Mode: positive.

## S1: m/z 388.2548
133.0862 100 C6H13O3+ from *CCOCCOCCO
177.1125 29 C8H17O4+ from *CCOCCOCCOCCO
371.2280 20 C16H35O9+ (NH3 lost)
159.0826 16
115.0563 15
203.1085 7
327.2008 5
221.1389 4
283.1747 3
239.1485 3
131.0701 3
175.0968 1
195.1243 1
247.1363 1
265.1658 1
-> C16H34O9, seen as [M+NH4]+; assigned to Octaethylene glycol, OCCOCCOCCOCCOCCOCCOCCOCCO. Confidence 0.90. tR 145 s.
Possible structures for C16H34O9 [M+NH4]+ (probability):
  Octaethylene glycol, OCCOCCOCCOCCOCCOCCOCCOCCO (0.90)
  not listed (0.10)

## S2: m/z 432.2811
133.0862 100 C6H13O3+ from *CCOCCOCCO
177.1125 27 C8H17O4+ from *CCOCCOCCOCCO
115.0563 16
159.0826 15
415.2545 11 C18H39O10+ (NH3 lost)
203.1089 7
221.1382 3
131.0704 3
371.2299 3
327.2010 2
175.0962 2
283.1779 1
265.1652 1
-> C18H38O10, seen as [M+NH4]+; assigned to Nonaethylene glycol, OCCOCCOCCOCCOCCOCCOCCOCCOCCO. Confidence 0.90. tR 145 s.
Possible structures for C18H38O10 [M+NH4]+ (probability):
  Nonaethylene glycol, OCCOCCOCCOCCOCCOCCOCCOCCOCCO (0.90)
  not listed (0.10)

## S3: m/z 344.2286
133.0861 100 C6H13O3+ from *CCOCCOCCO
327.2015 35 C14H31O8+ (NH3 lost)
177.1123 30 C8H17O4+ from *CCOCCOCCOCCO
115.0563 7
283.1757 6 C12H27O7+ from *OCCOCCOCCOCCOCCOCCO
159.0821 5
203.1093 5
239.1506 4
327.1658 2
221.1382 2
195.1224 2
157.9230 1
100.0101 1
140.0914 1
93.1059 1
168.9413 1
-> C14H30O8, seen as [M+NH4]+; assigned to heptaethylene glycol, OCCOCCOCCOCCOCCOCCOCCO. Class: Organooxygen compounds. Confidence 0.99. tR 146 s.
Possible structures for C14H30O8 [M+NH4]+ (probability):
  heptaethylene glycol, OCCOCCOCCOCCOCCOCCOCCO (0.99)
  not listed (0.01)

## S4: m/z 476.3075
133.0862 100 C6H13O3+ from *CCOCCOCCO
177.1125 27 C8H17O4+ from *CCOCCOCCOCCO
115.0562 21
159.0825 17
203.1088 10
459.2797 6 C20H43O11+ (NH3 lost)
131.0705 4 C6H11O3+
221.1395 3
175.0963 2
415.2547 2
117.0915 2
114.0600 1
239.1503 1
-> C20H42O11, seen as [M+NH4]+; assigned to decaethylene glycol, OCCOCCOCCOCCOCCOCCOCCOCCOCCOCCO. Confidence 0.91. tR 146 s.
Possible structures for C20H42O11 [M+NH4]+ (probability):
  decaethylene glycol, OCCOCCOCCOCCOCCOCCOCCOCCOCCOCCO (0.91)
  not listed (0.09)

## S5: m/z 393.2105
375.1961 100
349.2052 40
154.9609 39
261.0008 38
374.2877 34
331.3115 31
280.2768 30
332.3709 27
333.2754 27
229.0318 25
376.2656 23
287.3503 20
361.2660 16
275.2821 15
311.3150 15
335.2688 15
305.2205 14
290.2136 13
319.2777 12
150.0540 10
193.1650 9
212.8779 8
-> Not annotated. tR 163 s.

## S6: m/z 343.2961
282.2435 100 C17H32NO2+ (C2H7NO lost)
343.2962 38 C19H39N2O3+ precursor
261.0156 6
115.0877 2
-> Ion formula C19H39N2O3+; adduct and structure open. Confidence 0.99. tR 203 s.

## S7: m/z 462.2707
445.2439 100 C22H37O9+ (NH3 lost)
217.1075 14 C10H17O5+
173.0812 12 C8H13O4+
155.0706 9 C8H11O3+
255.1595 8 C14H23O4+
345.1548 6 C16H25O8+ (C6H15NO lost)
111.0442 5 C6H7O2+
211.1336 5 C12H19O3+
401.2181 4 C20H33O8+ (C2H7NO lost)
129.0550 4 C6H9O3+
445.2865 2
462.2665 1 C22H40NO9+ precursor
317.1960 1
445.3333 1
101.0599 1
427.2325 1
-> Ion C22H40NO9+, likely [M+NH4]+ of C22H36O9; structure open. Confidence 0.82. tR 213 s.

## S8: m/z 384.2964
133.0862 100 C6H13O3+
177.1126 32 C8H17O4+
173.1540 30 C10H21O2+
367.2696 22 C18H39O7+ (NH3 lost)
283.1762 20 C12H27O7+ (C6H15N lost)
129.1277 11 C8H17O+
217.1812 9
195.1226 6 C8H19O5+ (C10H23NO2 lost)
117.0913 5 C6H13O2+
239.1511 4
221.1393 3
323.2433 3
324.0165 2
151.0973 2
350.1474 2
135.1023 2
279.2198 1
311.1256 1
225.9165 1
194.8044 1
111.1179 1
158.8892 1
-> Ion C18H42NO7+, likely [M+NH4]+ of C18H38O7; structure open. Confidence 0.99. tR 215 s.
Possible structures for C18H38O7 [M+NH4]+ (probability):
  CCCCCCOCCOCCOCCOCCOCCOCCO (0.43)
  CCC(C)CCOCCOCCOCCOCCOCCOCCO (0.08)
  not listed (0.49)

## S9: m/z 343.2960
282.2436 100 C17H32NO2+ (C2H7NO lost)
343.2964 40 C19H39N2O3+ precursor
115.0870 2
282.2979 1
-> Ion formula C19H39N2O3+; adduct and structure open. Confidence 0.98. tR 233 s.

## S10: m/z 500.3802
133.0862 100 C6H13O3+
177.1125 28 C8H17O4+
201.1852 15 C12H25O2+
343.1334 12
113.1324 9 C8H17+
117.0914 9 C6H13O2+
157.1593 8 C10H21O+
221.1396 8 C10H21O5+
483.3528 6 C24H51O9+ (NH3 lost)
357.1484 5
245.2127 4
371.2239 3
358.1520 3
131.0708 3
247.0966 2
225.0571 2
420.2232 2
392.9686 2
201.0276 2
209.1972 2
161.1167 2
116.8467 2
-> Ion C24H54NO9+, likely [M+NH4]+ of C24H50O9; structure open. Confidence 0.98. tR 271 s.
Possible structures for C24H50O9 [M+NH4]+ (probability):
  CCCCCCCCOCCOCCOCCOCCOCCOCCOCCOCCO (0.47)
  CCCCC(CC)COCCOCCOCCOCCOCCOCCOCCOCCO (0.09)
  not listed (0.44)

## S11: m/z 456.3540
133.0863 100 C6H13O3+
177.1126 35 C8H17O4+
201.1853 15 C12H25O2+
371.1634 11
327.2036 11
117.0910 10 C6H13O2+
245.2123 9 C14H29O3+
157.1599 8 C10H21O+
113.1329 7 C8H17+
439.3282 5 C22H47O8+ (NH3 lost)
283.1759 4 C12H27O7+ (C10H23NO lost)
221.1387 3
111.1177 2
131.0708 2
357.1451 2
392.8214 2
239.1496 2
337.8832 2
298.0740 2
224.9844 2
384.3352 2
264.9285 2
-> Ion C22H50NO8+, likely [M+NH4]+ of C22H46O8; structure open. Confidence 0.99. tR 276 s.
Possible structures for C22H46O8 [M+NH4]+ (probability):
  CCCCCCCCOCCOCCOCCOCCOCCOCCOCCO (0.30)
  CCCCC(CC)COCCOCCOCCOCCOCCOCCOCCO (0.04)
  not listed (0.66)

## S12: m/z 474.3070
211.1335 100 C12H19O3+
229.1441 92 C12H21O4+
129.0550 74 C6H9O3+
111.0443 50 C6H7O2+
457.2808 31 C24H41O8+ (NH3 lost)
147.0656 23 C6H11O4+
339.1809 19
439.2703 18 C24H39O7+ (H2O + NH3 lost)
329.2331 15 C18H33O5+ (C6H11NO3 lost)
141.0914 15 C8H13O2+
101.0600 14 C5H9O2+
357.1919 12 C18H29O7+ (C6H15NO lost)
193.1228 11 C12H17O2+
311.2225 6 C18H31O4+ (C6H13NO4 lost)
421.2596 5 C24H37O6+ (2 H2O + NH3 lost)
247.1552 5 C12H23O5+
321.1704 4
175.1122 3
101.0963 3
147.1174 2
293.1759 1
221.0812 1
-> Ion formula C24H44NO8+; adduct and structure open. Confidence 0.97. tR 289 s.

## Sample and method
Source: Homo sapiens
Instrument: LTQ Orbitrap Velos
Run details: time: 48 h; material: cells; strain: HEK293T
Title: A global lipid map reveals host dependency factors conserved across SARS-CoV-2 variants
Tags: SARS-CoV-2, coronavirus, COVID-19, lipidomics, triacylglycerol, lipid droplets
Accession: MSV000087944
